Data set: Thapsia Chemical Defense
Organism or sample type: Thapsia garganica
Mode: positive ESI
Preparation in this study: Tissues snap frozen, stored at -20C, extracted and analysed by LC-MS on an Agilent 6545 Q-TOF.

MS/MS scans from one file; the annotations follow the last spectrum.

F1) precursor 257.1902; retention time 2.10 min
43.0172 ... 100 <C2H3O+>
67.0544 ... 48 <C5H7+>
81.0686 ... 21 <C6H9+>
93.0697 ... 68 <C7H9+>
95.0848 ... 22 <C7H11+>
105.0700 ... 28 <C8H9+>
107.0850 ... 30 <C8H11+>
117.0690 ... 23 <C9H9+>
119.0847 ... 33 <C9H11+>
121.1013 ... 88 <C9H13+>
125.0947 ... 25 <C8H13O+>
135.0814 ... 26
145.1007 ... 40 <C11H13+>
147.1160 ... 21 <C11H15+>
157.1007 ... 46 <C12H13+>
159.1170 ... 24 <C12H15+>
173.1324 ... 23 <C13H17+>
175.1110 ... 22 <C12H15O+>
182.1072 ... 25 <C14H14+•>
197.1295 ... 24
201.1368 ... 25
247.0470 ... 20
F2) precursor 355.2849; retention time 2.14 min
57.0689 ... 14
75.0435 ... 9
79.0535 ... 8 <C6H7+>
81.0693 ... 37 <C6H9+>
85.0644 ... 19
95.0844 ... 27 <C7H11+>
109.1006 ... 16 <C8H13+>
119.0867 ... 10
121.1016 ... 12 <C9H13+>
135.1160 ... 8 <C10H15+>
141.1279 ... 11 <C9H17O+>
151.1499 ... 20
155.1432 ... 16 <C10H19O+>
161.1327 ... 9 <C12H17+>
163.1480 ... 16 <C12H19+>
175.1480 ... 9 <C13H19+>
189.1642 ... 15 <C14H21+>
245.2253 ... 50 <C18H29+>
263.2363 ... 100 <C18H31O+>
337.2007 ... 14
337.2733 ... 96 <C21H37O3+>
349.1651 ... 12
F3) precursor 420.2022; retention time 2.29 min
211.1481 ... 13 <C16H19+>
237.1272 ... 14 <C17H17O+>
239.1425 ... 9 <C17H19O+>
241.1202 ... 9 <C16H17O2+>
255.1384 ... 13 <C17H19O2+>
265.1217 ... 18
267.1380 ... 9 <C18H19O2+>
269.1167 ... 11 <C17H17O3+>
269.1523 ... 8 <C18H21O2+>
271.1328 ... 8 <C17H19O3+>
283.1328 ... 55 <C18H19O3+>
285.1486 ... 18 <C18H21O3+>
297.1489 ... 28 <C19H21O3+>
301.1436 ... 9 <C18H21O4+>
311.1278 ... 56 <C19H19O4+>
315.1586 ... 27 <C19H23O4+>
325.1428 ... 14 <C20H21O4+>
343.1541 ... 100 <C20H23O5+>
371.1492 ... 53 <C21H23O6+>
375.1790 ... 18 <C21H27O6+>
403.1758 ... 19 <C22H27O7+>
420.2021 ... 37 <C22H30NO7+ (precursor)>
F4) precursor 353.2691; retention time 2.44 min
41.0378 ... 15 <C3H5+>
43.0540 ... 12 <C3H7+>
55.0164 ... 9
55.0539 ... 43 <C4H7+>
67.0538 ... 100 <C5H7+>
69.0689 ... 22 <C5H9+>
77.0384 ... 7 <C6H5+>
79.0539 ... 47 <C6H7+>
81.0692 ... 90 <C6H9+>
91.0541 ... 43 <C7H7+>
93.0693 ... 74 <C7H9+>
95.0852 ... 38 <C7H11+>
97.0645 ... 11 <C6H9O+>
105.0699 ... 13 <C8H9+>
107.0848 ... 23 <C8H11+>
109.1007 ... 14 <C8H13+>
119.0851 ... 19 <C9H11+>
121.1004 ... 19 <C9H13+>
131.0843 ... 16 <C10H11+>
135.1179 ... 11
145.1006 ... 7 <C11H13+>
159.1150 ... 8
F5) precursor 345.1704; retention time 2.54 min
171.1167 ... 3
197.1321 ... 7 <C15H17+>
199.1472 ... 7 <C15H19+>
211.1484 ... 6 <C16H19+>
221.1326 ... 5 <C17H17+>
225.0898 ... 6 <C15H13O2+>
239.1431 ... 17 <C17H19O+>
243.1366 ... 5 <C16H19O2+>
257.1527 ... 9 <C17H21O2+>
267.1374 ... 20 <C18H19O2+>
269.1166 ... 12 <C17H17O3+>
271.1326 ... 7 <C17H19O3+>
271.1684 ... 9 <C18H23O2+>
285.1477 ... 26 <C18H21O3+>
295.1330 ... 7 <C19H19O3+>
299.1635 ... 16 <C19H23O3+>
313.1432 ... 100 <C19H21O4+>
313.2300 ... 4
314.1480 ... 4
317.1759 ... 4
327.1581 ... 8 <C20H23O4+>
345.1699 ... 32 <C20H25O5+ (precursor)>
F6) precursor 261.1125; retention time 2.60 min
43.0173 ... 20 <C2H3O+>
67.0530 ... 2
109.0634 ... 4
117.0687 ... 4
128.0587 ... 5
135.1174 ... 3
143.0844 ... 4
145.1004 ... 36 <C11H13+>
149.0960 ... 3
155.0846 ... 7 <C12H11+>
158.0723 ... 3
161.0940 ... 4
169.0998 ... 3
171.0793 ... 100 <C12H11O+>
171.1432 ... 3
172.0880 ... 40 <C12H12O+•>
173.0950 ... 16 <C12H13O+>
184.0879 ... 5
197.0923 ... 3
200.0769 ... 4
205.0842 ... 5 <C12H13O3+>
215.1070 ... 2
F7) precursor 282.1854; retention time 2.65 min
73.0464 ... 14
77.0381 ... 15 <C6H5+>
91.0533 ... 14 <C7H7+>
93.0561 ... 17 <C6H7N+•>
117.0573 ... 73 <C8H7N+•>
118.0647 ... 51 <C8H8N+>
130.0647 ... 42 <C9H8N+>
141.0689 ... 17 <C11H9+>
143.0721 ... 13 <C10H9N+•>
152.0623 ... 15 <C12H8+•>
154.0649 ... 27 <C11H8N+>
156.0806 ... 22 <C11H10N+>
167.0719 ... 70 <C12H9N+•>
168.0803 ... 100 <C12H10N+>
170.0954 ... 14 <C12H12N+>
180.0810 ... 76 <C13H10N+>
181.0881 ... 52 <C13H11N+•>
182.0963 ... 98 <C13H12N+>
193.0866 ... 13
194.0963 ... 30 <C14H12N+>
196.1129 ... 37 <C14H14N+>
210.0904 ... 21 <C14H12NO+>
F8) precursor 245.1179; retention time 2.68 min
43.0176 ... 26 <C2H3O+>
71.0486 ... 7 <C4H7O+>
85.0287 ... 9 <C4H5O2+>
105.0693 ... 15 <C8H9+>
133.1001 ... 38 <C10H13+>
141.0697 ... 33 <C11H9+>
142.0776 ... 100 <C11H10+•>
143.0856 ... 12 <C11H11+>
145.1010 ... 24 <C11H13+>
147.1165 ... 7 <C11H15+>
153.0698 ... 7 <C12H9+>
155.0859 ... 17 <C12H11+>
156.0934 ... 98 <C12H12+•>
157.1007 ... 65 <C12H13+>
158.1033 ... 7
166.0766 ... 17 <C13H10+•>
168.0917 ... 6
171.1175 ... 17 <C13H15+>
175.1115 ... 10 <C12H15O+>
181.1012 ... 21 <C14H13+>
199.1119 ... 11 <C14H15O+>
212.0835 ... 12 <C14H12O2+•>
F9) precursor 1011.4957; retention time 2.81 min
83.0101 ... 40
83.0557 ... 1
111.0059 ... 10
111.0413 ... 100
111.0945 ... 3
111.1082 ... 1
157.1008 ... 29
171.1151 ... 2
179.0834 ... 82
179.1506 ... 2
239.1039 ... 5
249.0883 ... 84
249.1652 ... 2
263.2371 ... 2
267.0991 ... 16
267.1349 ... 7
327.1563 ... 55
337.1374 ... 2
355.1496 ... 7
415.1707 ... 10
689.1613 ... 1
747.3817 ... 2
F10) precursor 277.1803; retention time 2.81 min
41.0379 ... 27 <C3H5+>
43.0170 ... 5 <C2H3O+>
43.0535 ... 7 <C3H7+>
51.0220 ... 7 <C4H3+>
53.0383 ... 100 <C4H5+>
53.0653 ... 4
55.0175 ... 14 <C3H3O+>
55.0542 ... 27 <C4H7+>
65.0380 ... 19 <C5H5+>
67.0177 ... 4 <C4H3O+>
67.0537 ... 11 <C5H7+>
68.9967 ... 7 <C3HO2+>
69.0698 ... 34 <C5H9+>
77.0382 ... 75 <C6H5+>
79.0540 ... 11 <C6H7+>
81.0335 ... 42 <C5H5O+>
91.0537 ... 19 <C7H7+>
93.0697 ... 4 <C7H9+>
105.0691 ... 7 <C8H9+>
109.0276 ... 9 <C6H5O2+>
120.0566 ... 5
129.0688 ... 4 <C10H9+>
F11) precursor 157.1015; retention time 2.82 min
115.0547 ... 14 <C9H7+>
127.0518 ... 4
128.0616 ... 8
131.0309 ... 3
141.0696 ... 56 <C11H9+>
141.1318 ... 2
142.0774 ... 100 <C11H10+•>
142.1358 ... 3
157.0986 ... 7
F12) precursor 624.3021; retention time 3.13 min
43.0173 ... 4
55.0538 ... 10 <C4H7+>
83.0488 ... 100 <C5H7O+>
143.0847 ... 11 <C11H11+>
161.0951 ... 3
171.0798 ... 3
189.0906 ... 15 <C12H13O2+>
199.0735 ... 3
205.0849 ... 5 <C12H13O3+>
213.0908 ... 6 <C14H13O2+>
215.1069 ... 8 <C14H15O2+>
217.0850 ... 12 <C13H13O3+>
231.1008 ... 23 <C14H15O3+>
233.0800 ... 4
249.1109 ... 3
259.0955 ... 10 <C15H15O4+>
259.1310 ... 3
277.1060 ... 4 <C15H17O5+>
319.1537 ... 6 <C18H23O5+>
333.1329 ... 8 <C18H21O6+>
347.1483 ... 6 <C19H23O6+>
447.2013 ... 13 <C24H31O8+>
F13) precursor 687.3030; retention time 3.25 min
283.1417 ... 1
371.1586 ... 1 <C20H23N2O5+>
384.1694 ... 1
440.1604 ... 6 <C26H22N3O4+>
472.1859 ... 2 <C27H26N3O5+>
561.2446 ... 1
581.2366 ... 1 <C33H33N4O6+>
593.2673 ... 1
605.2397 ... 1 <C35H33N4O6+>
623.2495 ... 19 <C35H35N4O7+>
624.2582 ... 1
637.2635 ... 4 <C36H37N4O7+>
638.2679 ... 1
654.2698 ... 1
655.2751 ... 12 <C36H39N4O8+>
656.2758 ... 1
669.2478 ... 1
669.2917 ... 4 <C37H41N4O8+>
670.2917 ... 1
687.3027 ... 100 <C37H43N4O9+ (precursor)>
F14) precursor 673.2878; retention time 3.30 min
404.1950 ... 1 <C24H26N3O3+>
492.2109 ... 3 <C27H30N3O6+>
613.2615 ... 2 <C34H37N4O7+>
641.2591 ... 22 <C35H37N4O8+>
641.3885 ... 1
642.2596 ... 1
655.2795 ... 1
673.2867 ... 100 <C36H41N4O9+ (precursor)>
F15) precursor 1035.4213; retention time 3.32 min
55.0537 ... 3
83.0491 ... 30 <C5H7O+>
83.0937 ... 1
171.1013 ... 3
193.0833 ... 100 <C9H14NaO3+>
194.0862 ... 1
215.0673 ... 1
239.0889 ... 5 <C10H16NaO5+>
291.1232 ... 25 <C16H19O5+>
313.1044 ... 1
429.1523 ... 30
430.1558 ... 1
529.2045 ... 60
530.2064 ... 3
F16) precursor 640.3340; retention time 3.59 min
71.0853 ... 18 <C5H11+>
83.0489 ... 78 <C5H7O+>
99.0803 ... 40 <C6H11O+>
143.0848 ... 72 <C11H11+>
160.0883 ... 16 <C11H12O+•>
161.0961 ... 65 <C11H13O+>
189.0905 ... 67 <C12H13O2+>
199.0752 ... 21 <C13H11O2+>
205.0852 ... 29 <C12H13O3+>
213.0907 ... 24 <C14H13O2+>
215.1052 ... 28 <C14H15O2+>
217.0858 ... 75 <C13H13O3+>
231.1005 ... 100 <C14H15O3+>
241.0856 ... 26 <C15H13O3+>
259.0961 ... 66 <C15H15O4+>
277.1063 ... 88 <C15H17O5+>
319.1542 ... 35 <C18H23O5+>
347.1485 ... 33 <C19H23O6+>
349.1641 ... 38 <C19H25O6+>
365.1587 ... 21 <C19H25O7+>
463.2315 ... 39 <C25H35O8+>
622.2732 ... 16
F17) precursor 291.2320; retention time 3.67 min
41.0381 ... 32 <C3H5+>
43.0537 ... 15 <C3H7+>
55.0173 ... 5 <C3H3O+>
55.0537 ... 98 <C4H7+>
57.0692 ... 8 <C4H9+>
59.0482 ... 10 <C3H7O+>
67.0536 ... 50 <C5H7+>
69.0690 ... 20 <C5H9+>
73.0645 ... 5 <C4H9O+>
77.0380 ... 99 <C6H5+>
79.0536 ... 100 <C6H7+>
81.0693 ... 32 <C6H9+>
85.0634 ... 6 <C5H9O+>
91.0535 ... 100 <C7H7+>
93.0691 ... 83 <C7H9+>
95.0857 ... 5 <C7H11+>
105.0696 ... 19 <C8H9+>
107.0848 ... 15 <C8H11+>
119.0846 ... 7 <C9H11+>
121.0996 ... 5
131.0851 ... 4 <C10H11+>
133.1009 ... 6 <C10H13+>
F18) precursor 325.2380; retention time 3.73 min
41.0376 ... 20 <C3H5+>
43.0536 ... 39 <C3H7+>
55.0538 ... 100 <C4H7+>
57.0332 ... 10 <C3H5O+>
57.0696 ... 40 <C4H9+>
67.0537 ... 47 <C5H7+>
69.0693 ... 86 <C5H9+>
71.0850 ... 7 <C5H11+>
79.0536 ... 33 <C6H7+>
81.0692 ... 45 <C6H9+>
83.0490 ... 6 <C5H7O+>
83.0848 ... 38 <C6H11+>
91.0533 ... 10 <C7H7+>
93.0692 ... 38 <C7H9+>
95.0848 ... 28 <C7H11+>
97.0643 ... 12 <C6H9O+>
97.1010 ... 11 <C7H13+>
107.0853 ... 12 <C8H11+>
109.1009 ... 7 <C8H13+>
111.0801 ... 5 <C7H11O+>
121.1008 ... 11 <C9H13+>
135.1158 ... 5 <C10H15+>
F19) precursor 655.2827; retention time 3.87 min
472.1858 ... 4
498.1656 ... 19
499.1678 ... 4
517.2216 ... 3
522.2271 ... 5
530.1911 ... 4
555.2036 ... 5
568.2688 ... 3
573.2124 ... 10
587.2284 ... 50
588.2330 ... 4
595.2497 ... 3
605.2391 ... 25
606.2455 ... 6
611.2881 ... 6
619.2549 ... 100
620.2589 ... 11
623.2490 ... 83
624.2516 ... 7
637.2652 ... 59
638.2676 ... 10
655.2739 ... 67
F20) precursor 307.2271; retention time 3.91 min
81.0690 ... 11 <C6H9+>
93.0696 ... 14 <C7H9+>
95.0850 ... 14 <C7H11+>
107.0845 ... 29 <C8H11+>
109.1004 ... 19 <C8H13+>
119.0834 ... 15
125.0962 ... 23 <C8H13O+>
133.1007 ... 13 <C10H13+>
135.0789 ... 19 <C9H11O+>
135.1163 ... 10 <C10H15+>
147.1164 ... 18 <C11H15+>
149.0954 ... 39 <C10H13O+>
153.0912 ... 18 <C9H13O2+>
159.1167 ... 16 <C12H15+>
185.1163 ... 34 <C10H17O3+>
185.1273 ... 21
203.1411 ... 11 <C14H19O+>
209.1530 ... 18 <C13H21O2+>
219.1738 ... 97 <C15H23O+>
257.1890 ... 18 <C18H25O+>
275.2003 ... 100 <C18H27O2+>
307.2252 ... 16 <C19H31O3+ (precursor)>
F21) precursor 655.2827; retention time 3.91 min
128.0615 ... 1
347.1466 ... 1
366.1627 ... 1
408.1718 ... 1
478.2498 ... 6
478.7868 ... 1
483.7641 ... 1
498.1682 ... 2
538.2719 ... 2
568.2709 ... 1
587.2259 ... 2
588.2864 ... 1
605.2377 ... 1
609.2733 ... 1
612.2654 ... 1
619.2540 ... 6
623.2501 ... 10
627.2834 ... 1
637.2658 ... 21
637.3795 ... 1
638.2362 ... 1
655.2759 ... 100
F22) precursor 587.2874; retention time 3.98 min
239.1180 ... 31 <C15H15N2O+>
240.1250 ... 7
253.1336 ... 29 <C16H17N2O+>
267.1494 ... 5 <C17H19N2O+>
271.1449 ... 5 <C16H19N2O2+>
316.1448 ... 8 <C20H18N3O+>
317.1522 ... 11 <C22H21O2+>
329.1649 ... 7 <C22H21N2O+>
331.1676 ... 56 <C23H23O2+>
344.1743 ... 7 <C22H22N3O+>
346.1916 ... 100 <C22H24N3O+>
347.1938 ... 7
372.1698 ... 8 <C23H22N3O2+>
375.1573 ... 17 <C24H23O4+>
390.1816 ... 33
467.2075 ... 7 <C28H27N4O3+>
507.2034 ... 5 <C30H27N4O4+>
511.2682 ... 6 <C31H35N4O3+>
513.2499 ... 9 <C30H33N4O4+>
525.2131 ... 9 <C30H29N4O5+>
537.2502 ... 8 <C32H33N4O4+>
539.2292 ... 25 <C31H31N4O5+>
F23) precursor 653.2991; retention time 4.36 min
421.2402 ... 3
465.2285 ... 26
479.2094 ... 2
479.2436 ... 5
480.2524 ... 11 <C32H34NO3+>
501.2283 ... 2
503.2442 ... 28
507.2763 ... 3
517.2240 ... 8
533.2528 ... 2
535.2701 ... 34
549.2455 ... 2
551.2653 ... 5 <C33H35N4O4+>
561.2486 ... 5 <C34H33N4O4+>
566.2881 ... 2
579.2245 ... 13 <C33H31N4O6+>
579.2603 ... 100 <C34H35N4O5+>
580.2631 ... 11
593.2771 ... 4
594.2814 ... 4
621.2689 ... 6 <C36H37N4O6+>
653.2975 ... 4 <C37H41N4O7+ (precursor)>
F24) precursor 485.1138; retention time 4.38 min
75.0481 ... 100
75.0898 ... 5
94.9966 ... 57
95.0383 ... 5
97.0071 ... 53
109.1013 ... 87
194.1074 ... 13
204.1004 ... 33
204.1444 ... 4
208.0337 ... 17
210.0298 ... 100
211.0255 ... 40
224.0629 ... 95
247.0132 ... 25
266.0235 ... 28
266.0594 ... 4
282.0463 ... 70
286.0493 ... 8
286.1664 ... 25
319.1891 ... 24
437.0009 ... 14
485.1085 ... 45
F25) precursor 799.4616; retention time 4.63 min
67.0541 ... 2
85.0287 ... 2
91.0385 ... 2
93.0698 ... 2
97.0272 ... 3 <C5H5O2+>
109.0996 ... 2
121.1013 ... 3 <C9H13+>
145.0498 ... 2
243.0827 ... 2 <C9H16NaO6+>
307.2247 ... 3
313.1761 ... 10 <C18H26NaO3+>
331.1877 ... 16
491.2614 ... 58
492.2640 ... 3
531.2546 ... 6
549.2667 ... 11
563.2811 ... 4
619.3964 ... 2
701.3873 ... 20
781.4483 ... 47 <C43H66NaO11+>
782.4562 ... 4
799.4594 ... 100 <C43H68NaO12+ (precursor)>

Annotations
F1 (257.1902): Ion formula probably C18H25O+.
Possible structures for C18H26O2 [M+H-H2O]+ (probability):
10% Nandrolone, CC12CCC3C4CCC(=O)C=C4CCC3C1CCC2O
90% something else
F2 (355.2849): [M+H]+ of C21H38O4. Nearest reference: MG 18:2; the fit is partial. Double-bond position and branching are not determined.
F3 (420.2022): Likely formula C22H26O7 ([M+NH4]+, ion C22H30NO7+).
Possible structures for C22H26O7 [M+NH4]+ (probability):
8% C=C1CC23CC1CCC2C12OC(=O)C(C)(C4OC4C1OC(C)=O)C2C3C(=O)OC
7% C=CC1(C)CCC2C(C)(COC(C)=O)C3C=C4C=C(OC)OC(=O)C1C42OC3=O
85% something else
F4 (353.2691): Composition C21H37O4+; not identified further. Class: Fatty Acyls.
F5 (345.1704): Ion formula probably C20H25O5+.
F6 (261.1125): Composition C15H17O4+; not identified further. May be an in-source fragment.
F7 (282.1854): Composition C19H24NO+; not identified further.
F8 (245.1179): Composition C15H17O3+; not identified further.
F9 (1011.4957): Unknown.
F10 (277.1803): Likely formula C17H24O3 ([M+H]+, ion C17H25O3+).
F11 (157.1015): Composition C12H13+; not identified further.
F12 (624.3021): Likely formula C31H42O12 ([M+NH4]+, ion C31H46NO12+).
F13 (687.3030): Likely formula C37H42N4O9 ([M+H]+, ion C37H43N4O9+).
F14 (673.2878): Likely formula C36H40N4O9 ([M+H]+, ion C36H41N4O9+). Class: Tetrapyrroles and derivatives.
F15 (1035.4213): Composition C52H68NaO20+; not identified further.
F16 (640.3340): Likely formula C32H46O12 ([M+NH4]+, ion C32H50NO12+).
Possible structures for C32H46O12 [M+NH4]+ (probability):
43% thapsigargicin, CC=C(C)C(=O)OC1C(C)=C2C(C1OC(=O)CCCCC)C(C)(OC(C)=O)CC(OC(=O)CCC)C1(O)C2OC(=O)C1(C)O
7% CC=C(C)C(=O)OC1C(C)=C2C(C1OC(=O)CCCC)C(C)(OC(C)=O)CC(OC(=O)C(C)CC)C1(O)C2OC(=O)C1(C)O
50% something else
F17 (291.2320): Likely formula C19H30O2 ([M+H]+, ion C19H31O2+).
F18 (325.2380): Composition C19H33O4+; not identified further.
F19 (655.2827): Unassigned.
F20 (307.2271): Composition C19H31O3+; not identified further.
F21 (655.2827): No annotation.
F22 (587.2874): Likely formula C33H38N4O6 ([M+H]+, ion C33H39N4O6+). Class: Tetrapyrroles and derivatives.
Possible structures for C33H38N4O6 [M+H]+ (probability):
7% CCC1=C(C)C(=Cc2[nH]c(C=C3N=C(C=C4NC(=O)C(C)=C4CC)C(C)=C3CCC(=O)O)c(CCC(=O)O)c2C)NC1=O
5% CCC1=C(C)C(=O)NC1=CC1=NC(=Cc2[nH]c(C=C3NC(=O)C(C)=C3CC)c(C)c2CCC(=O)O)C(CCC(=O)O)=C1C
88% something else
F23 (653.2991): Likely formula C37H40N4O7 ([M+H]+, ion C37H41N4O7+).
Possible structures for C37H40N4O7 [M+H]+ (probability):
15% C=Cc1c(C)c2cc3nc(c4c5nc(cc6[nH]c(cc1[nH]2)c(C)c6CC)C(C)=C5C(=O)OC4(OC)C(=O)OC)C(CCC(=O)OC)C3C
15% C=Cc1c2[nH]c(c1C)C=C1N=C(C(=C(O)C(=O)OC)C3=NC(=CC4=NC(=C2)C(C)=C4CC)C(C)=C3C(=O)OC)C(CCC(=O)OC)C1C
3% CCC1=C(C=O)c2cc3[nH]c(cc4nc(c5c6[nH]c(cc1n2)c(C)c6C(=O)C5(OC)C(=O)OC)C(CCC(=O)OC)C4C)c(C)c3CC (in silico)
67% something else
F24 (485.1138): No confident match or formula.
F25 (799.4616): Likely formula C43H68O12 ([M+Na]+, ion C43H68NaO12+).
